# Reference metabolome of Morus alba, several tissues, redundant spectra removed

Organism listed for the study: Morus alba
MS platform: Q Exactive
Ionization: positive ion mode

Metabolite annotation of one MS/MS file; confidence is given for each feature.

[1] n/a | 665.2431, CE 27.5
149.023 (19.0%) "C8H5O3+" / 167.034 (53.2%) "C8H7O4+" / 205.086 (100.0%) "C12H13O3+" / 267.065 (55.4%) "C16H11O4+" / 323.128 (5.6%) "C20H19O4+" / 341.138 (15.9%) "C20H21O5+" / 503.191 (5.5%) "C26H31O10+"
ID: Best ion formula, uncertain: C32H41O15+. Confidence 0.51.

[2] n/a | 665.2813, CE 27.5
122.060 (21.3%) "C7H8NO+" / 140.071 (34.9%) "C7H10NO2+" / 146.060 (14.1%) "C9H8NO+" / 167.070 (15.7%) "C9H11O3+" / 172.039 (24.9%) "C10H6NO2+" / 174.055 (14.7%) "C10H8NO2+" / 204.065 (41.5%) "C11H10NO3+" / 206.081 (16.8%) "C11H12NO3+" / 243.113 (17.1%) "C14H15N2O2+" / 285.124 (16.6%) "C16H17N2O3+" / 303.134 (36.9%) "C16H19N2O4+" / 313.118 (18.9%) "C17H17N2O4+" / 345.145 (25.3%) "C18H21N2O5+" / 386.149 (10.3%) "C23H20N3O3+" / 415.153 (19.9%) "C24H21N3O4+•" / 416.161 (19.6%) "C24H22N3O4+" / 474.167 (33.1%) "C26H24N3O6+" / 475.169 (15.9%) / 476.181 (10.2%) "C26H26N3O6+" / 508.208 (18.7%) "C27H30N3O7+" / 615.245 (100.0%) "C33H35N4O8+ (loss of CH6O2)" / 647.267 (10.9%)
ID: Likely formula C34H40N4O10 ([M+H]+, ion C34H41N4O10+). Confidence 0.95.

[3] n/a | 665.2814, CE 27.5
69.071 (23.3%) "C5H9+" / 81.071 (12.1%) "C6H9+" / 95.086 (10.9%) "C7H11+" / 122.061 (12.7%) "C7H8NO+" / 140.070 (33.6%) "C7H10NO2+" / 146.060 (13.1%) "C9H8NO+" / 167.071 (51.8%) "C9H11O3+" / 181.050 (12.3%) "C9H9O4+" / 204.065 (10.3%) "C11H10NO3+" / 208.097 (11.1%) "C11H14NO3+" / 243.112 (11.7%) / 259.107 (52.8%) "C14H15N2O3+" / 285.124 (23.4%) "C16H17N2O3+" / 301.118 (48.0%) "C16H17N2O4+" / 303.134 (26.3%) "C16H19N2O4+" / 313.118 (26.4%) "C17H17N2O4+" / 319.128 (60.0%) / 417.154 (11.1%) / 446.172 (13.7%) "C25H24N3O5+" / 474.164 (12.4%) "C23H26N2O9+•" / 524.203 (64.6%) "C27H30N3O8+" / 615.244 (100.0%) "C33H35N4O8+ (loss of CH6O2)"
ID: Likely formula C34H40N4O10 ([M+H]+, ion C34H41N4O10+). Confidence 0.95.

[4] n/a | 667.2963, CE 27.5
85.029 (10.6%) "C4H5O2+" / 136.076 (12.5%) "C8H10NO+" / 164.071 (21.9%) "C9H10NO2+" / 166.086 (17.2%) "C9H12NO2+" / 251.118 (12.2%) "C16H15N2O+" / 263.118 (16.5%) "C17H15N2O+" / 265.134 (28.5%) "C17H17N2O+" / 279.112 (42.9%) "C17H15N2O2+" / 287.055 (50.9%) "C15H11O6+" / 297.123 (20.1%) "C17H17N2O3+" / 309.123 (49.9%) "C18H17N2O3+" / 310.131 (18.3%) / 311.138 (25.4%) / 337.118 (100.0%) "C19H17N2O4+" / 338.125 (25.8%) / 339.134 (19.1%) "C19H19N2O4+" / 369.145 (21.4%) "C20H21N2O5+" / 371.161 (12.2%) "C20H23N2O5+" / 452.218 (43.4%) "C25H30N3O5+" / 478.197 (48.3%) "C26H28N3O6+" / 510.223 (36.3%) "C27H32N3O7+" / 635.273 (17.1%) "C33H39N4O9+ (loss of CH4O)"
ID: Likely formula C34H42N4O10 ([M+H]+, ion C34H43N4O10+). Confidence 0.93.
Chance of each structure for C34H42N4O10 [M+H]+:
COC(=O)C1C(=O)C2=C(C)C(CC3NC(=O)C(C)=C3CCO)=NC2C1c1[nH]c(CC2NC(=O)C(C(O)CO)=C2C)c(C)c1CCC(=O)O 0.15
something else 0.85

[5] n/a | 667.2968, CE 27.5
136.076 (18.6%) "C8H10NO+" / 140.071 (18.2%) "C7H10NO2+" / 164.071 (42.5%) "C9H10NO2+" / 166.086 (21.0%) "C9H12NO2+" / 176.071 (13.6%) "C10H10NO2+" / 238.110 (12.4%) "C15H14N2O+•" / 239.118 (13.0%) "C15H15N2O+" / 265.134 (22.3%) "C17H17N2O+" / 279.113 (71.2%) "C17H15N2O2+" / 287.055 (13.5%) "C15H11O6+" / 297.123 (36.0%) "C17H17N2O3+" / 309.123 (29.3%) "C18H17N2O3+" / 310.131 (15.7%) "C18H18N2O3+•" / 311.139 (53.9%) "C18H19N2O3+" / 337.118 (69.9%) "C19H17N2O4+" / 338.126 (18.3%) / 339.134 (40.4%) "C19H19N2O4+" / 452.218 (100.0%) "C25H30N3O5+" / 478.197 (34.3%) "C26H28N3O6+" / 510.223 (18.1%) "C27H32N3O7+" / 617.257 (13.4%) / 635.270 (36.3%) "C33H39N4O9+ (loss of CH4O)"
ID: Likely formula C34H42N4O10 ([M+H]+, ion C34H43N4O10+). Confidence 0.93.
Chance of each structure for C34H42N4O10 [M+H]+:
COC(=O)C1C(=O)C2=C(C)C(CC3NC(=O)C(C)=C3CCO)=NC2C1c1[nH]c(CC2NC(=O)C(C(O)CO)=C2C)c(C)c1CCC(=O)O 0.15
something else 0.85
